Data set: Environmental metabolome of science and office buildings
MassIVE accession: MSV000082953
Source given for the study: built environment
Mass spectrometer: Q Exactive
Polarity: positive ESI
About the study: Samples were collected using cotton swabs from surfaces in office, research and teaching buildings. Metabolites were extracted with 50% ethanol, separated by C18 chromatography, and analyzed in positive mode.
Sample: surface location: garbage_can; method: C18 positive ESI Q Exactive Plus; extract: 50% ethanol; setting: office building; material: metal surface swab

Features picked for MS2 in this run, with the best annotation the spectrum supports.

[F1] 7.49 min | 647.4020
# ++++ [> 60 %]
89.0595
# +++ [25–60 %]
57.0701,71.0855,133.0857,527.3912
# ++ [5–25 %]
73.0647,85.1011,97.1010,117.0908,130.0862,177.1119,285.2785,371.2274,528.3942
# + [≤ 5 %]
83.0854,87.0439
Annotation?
Composition C30H63O12S+; not identified further. This ion alone may not settle the call. (p = 0.92).
Peaks:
- 371.2274 C16H35O9+
- 285.2785 C18H37O2+
- 177.1119 C8H17O4+
- 133.0857 C6H13O3+
- 117.0908 C6H13O2+
- 97.1010 C7H13+
- 89.0595 C4H9O2+
- 87.0439 C4H7O2+
- 85.1011 C6H13+
- 83.0854 C6H11+
- 73.0647 C4H9O+
- 71.0855 C5H11+
- 57.0701 C4H9+

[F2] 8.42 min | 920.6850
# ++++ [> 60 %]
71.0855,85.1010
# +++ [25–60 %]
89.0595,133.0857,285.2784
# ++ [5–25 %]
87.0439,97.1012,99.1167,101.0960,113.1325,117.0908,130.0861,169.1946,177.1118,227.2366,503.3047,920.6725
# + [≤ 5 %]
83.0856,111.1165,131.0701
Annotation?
Ion C46H98NO16+, likely [M+NH4]+ of C46H94O16; structure open. Likely class: Organooxygen compounds. (p = 0.93).
Peaks:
- 503.3047 C22H47O12+
- 285.2784 C18H37O2+
- 227.2366 C15H31O+
- 177.1118 C8H17O4+
- 169.1946 C12H25+
- 133.0857 C6H13O3+
- 131.0701 C6H11O3+
- 117.0908 C6H13O2+
- 113.1325 C8H17+
- 111.1165 C8H15+
- 101.0960 C6H13O+
- 99.1167 C7H15+
- 97.1012 C7H13+
- 89.0595 C4H9O2+
- 87.0439 C4H7O2+
- 85.1010 C6H13+
- 83.0856 C6H11+
- 71.0855 C5H11+
Possible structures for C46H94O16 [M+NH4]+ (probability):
- CCCCCCCCCCCCOCC(C)OCC(C)OCC(C)OCC(C)OCCOCCOCCOCCOCCOCCOCCOCCOCCOCCOCCO (in silico), p=16%
- something else, p=84%

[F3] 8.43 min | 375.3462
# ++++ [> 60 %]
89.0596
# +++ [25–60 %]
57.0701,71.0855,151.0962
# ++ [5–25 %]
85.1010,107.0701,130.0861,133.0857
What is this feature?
Composition C22H47O4+; not identified further. (p = 1.00).
Peaks:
- 151.0962 C6H15O4+
- 107.0701 C4H11O3+
- 85.1010 C6H13+
- 71.0855 C5H11+
- 57.0701 C4H9+

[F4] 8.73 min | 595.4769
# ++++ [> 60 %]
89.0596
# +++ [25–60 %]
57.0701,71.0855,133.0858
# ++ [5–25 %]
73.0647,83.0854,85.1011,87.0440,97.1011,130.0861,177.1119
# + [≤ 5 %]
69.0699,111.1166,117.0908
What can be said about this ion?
Composition C32H67O9+; not identified further. Likely class: Organooxygen compounds. (p = 1.00).
Peaks:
- 117.0908 C6H13O2+
- 111.1166 C8H15+
- 97.1011 C7H13+
- 87.0440 C4H7O2+
- 85.1011 C6H13+
- 83.0854 C6H11+
- 73.0647 C4H9O+
- 71.0855 C5H11+
- 69.0699 C5H9+
- 57.0701 C4H9+

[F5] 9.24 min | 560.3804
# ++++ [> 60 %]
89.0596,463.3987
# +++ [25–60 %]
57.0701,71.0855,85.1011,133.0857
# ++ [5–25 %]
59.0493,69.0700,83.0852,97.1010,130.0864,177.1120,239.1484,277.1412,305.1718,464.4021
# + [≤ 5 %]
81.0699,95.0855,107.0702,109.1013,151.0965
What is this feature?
Ion C26H58NO9S+, likely [M+NH4]+ of C26H54O9S; structure open. Likely class: Organic sulfuric acids and derivatives. (p = 0.99).
Peaks:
- 463.3987 C26H55O6+
- 239.1484 C10H23O6+
- 177.1120 C8H17O4+
- 151.0965 C6H15O4+
- 133.0857 C6H13O3+
- 109.1013 C8H13+
- 107.0702 C4H11O3+
- 97.1010 C7H13+
- 95.0855 C7H11+
- 89.0596 C4H9O2+
- 85.1011 C6H13+
- 83.0852 C6H11+
- 81.0699 C6H9+
- 71.0855 C5H11+
- 69.0700 C5H9+
- 59.0493 C3H7O+
- 57.0701 C4H9+
Possible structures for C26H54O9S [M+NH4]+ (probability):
- CCCCCCCCCCCCCCCCOCCOCCOCCOCCOCCOS(=O)(=O)O, p=49%
- something else, p=51%

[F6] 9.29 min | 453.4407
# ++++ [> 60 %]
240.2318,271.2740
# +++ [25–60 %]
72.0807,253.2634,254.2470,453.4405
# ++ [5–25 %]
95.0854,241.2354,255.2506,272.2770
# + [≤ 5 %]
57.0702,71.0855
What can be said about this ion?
Ion C28H57N2O2+, likely [M+H]+ of C28H56N2O2; structure open. Likely class: Fatty Acyls. (p = 0.96).
Peaks:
- 453.4405 precursor
- 271.2740 C16H35N2O+
- 254.2470 C16H32NO+
- 253.2634 C16H33N2+
- 240.2318 C15H30NO+
- 95.0854 C7H11+
- 72.0807 C4H10N+
- 71.0855 C5H11+
- 57.0702 C4H9+
Possible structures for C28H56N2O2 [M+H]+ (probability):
- CCCCCCCCCCCC(=O)NCCCN(C)C(=O)CCCCCCCCCCC (in silico), p=15%
- something else, p=85%

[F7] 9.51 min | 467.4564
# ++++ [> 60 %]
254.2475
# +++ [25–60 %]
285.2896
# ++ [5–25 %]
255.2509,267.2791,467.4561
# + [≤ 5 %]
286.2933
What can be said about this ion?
Ion C29H59N2O2+, likely [M+H]+ of C29H58N2O2; structure open. Likely class: Fatty Acyls. (p = 0.92).
Peaks:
- 467.4561 precursor
- 285.2896 C17H37N2O+
- 267.2791 C17H35N2+
- 254.2475 C16H32NO+
Possible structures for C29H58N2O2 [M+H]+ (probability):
- CCCCCCCCCCCC(=O)N(C)CCCN(C)C(=O)CCCCCCCCCCC (in silico), p=21%
- something else, p=79%

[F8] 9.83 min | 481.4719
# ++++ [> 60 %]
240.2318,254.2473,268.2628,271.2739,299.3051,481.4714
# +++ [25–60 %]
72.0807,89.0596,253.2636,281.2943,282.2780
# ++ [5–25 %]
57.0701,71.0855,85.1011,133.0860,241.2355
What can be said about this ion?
Ion C30H61N2O2+, likely [M+H]+ of C30H60N2O2; structure open. Likely class: Fatty Acyls. (p = 0.96).
Peaks:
- 481.4714 precursor
- 299.3051 C18H39N2O+
- 282.2780 C18H36NO+
- 281.2943 C18H37N2+
- 271.2739 C16H35N2O+
- 268.2628 C17H34NO+
- 254.2473 C16H32NO+
- 253.2636 C16H33N2+
- 240.2318 C15H30NO+
- 85.1011 C6H13+
- 72.0807 C4H10N+
- 71.0855 C5H11+
- 57.0701 C4H9+

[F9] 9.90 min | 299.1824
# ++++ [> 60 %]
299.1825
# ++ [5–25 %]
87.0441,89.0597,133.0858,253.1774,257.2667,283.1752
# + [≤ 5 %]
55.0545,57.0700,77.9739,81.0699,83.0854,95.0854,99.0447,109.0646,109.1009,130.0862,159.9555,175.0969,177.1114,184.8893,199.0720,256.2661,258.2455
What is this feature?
Ion C14H28NaO5+, likely [M+Na]+ of C14H28O5; structure open. This ion alone may not settle the call. (p = 0.90).
Peaks:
- 299.1825 precursor
- 253.1774 C13H26NaO3+
- 177.1114 C8H17O4+
- 175.0969 C8H15O4+
- 133.0858 C6H13O3+
- 109.1009 C8H13+
- 109.0646 C7H9O+
- 99.0447 C5H7O2+
- 95.0854 C7H11+
- 89.0597 C4H9O2+
- 87.0441 C4H7O2+
- 83.0854 C6H11+
- 81.0699 C6H9+
- 57.0700 C4H9+
- 55.0545 C4H7+

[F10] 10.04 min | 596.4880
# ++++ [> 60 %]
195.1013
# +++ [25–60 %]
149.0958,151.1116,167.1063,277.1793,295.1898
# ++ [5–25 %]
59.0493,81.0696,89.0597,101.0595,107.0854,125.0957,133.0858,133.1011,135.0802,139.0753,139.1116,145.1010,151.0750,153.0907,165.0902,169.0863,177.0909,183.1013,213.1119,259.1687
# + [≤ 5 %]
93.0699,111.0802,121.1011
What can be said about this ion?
Ion C35H66NO6+, likely [M+NH4]+ of C35H62O6; structure open. (p = 0.94).
Peaks:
- 295.1898 C17H27O4+
- 277.1793 C17H25O3+
- 259.1687 C17H23O2+
- 213.1119 C11H17O4+
- 195.1013 C11H15O3+
- 183.1013 C10H15O3+
- 177.0909 C11H13O2+
- 169.0863 C9H13O3+
- 167.1063 C10H15O2+
- 165.0902 C10H13O2+
- 153.0907 C9H13O2+
- 151.1116 C10H15O+
- 151.0750 C9H11O2+
- 149.0958 C10H13O+
- 145.1010 C11H13+
- 139.1116 C9H15O+
- 139.0753 C8H11O2+
- 135.0802 C9H11O+
- 133.1011 C10H13+
- 125.0957 C8H13O+
- 121.1011 C9H13+
- 111.0802 C7H11O+
- 107.0854 C8H11+
- 101.0595 C5H9O2+
- 93.0699 C7H9+
- 81.0696 C6H9+
- 59.0493 C3H7O+

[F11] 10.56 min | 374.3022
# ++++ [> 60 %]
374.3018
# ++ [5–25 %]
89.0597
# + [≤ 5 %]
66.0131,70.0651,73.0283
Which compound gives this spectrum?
Composition C22H41NNaO2+; not identified further. This ion alone may not settle the call. (p = 0.98).
Peaks:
- 374.3018 precursor
- 73.0283 C3H5O2+
- 70.0651 C4H8N+
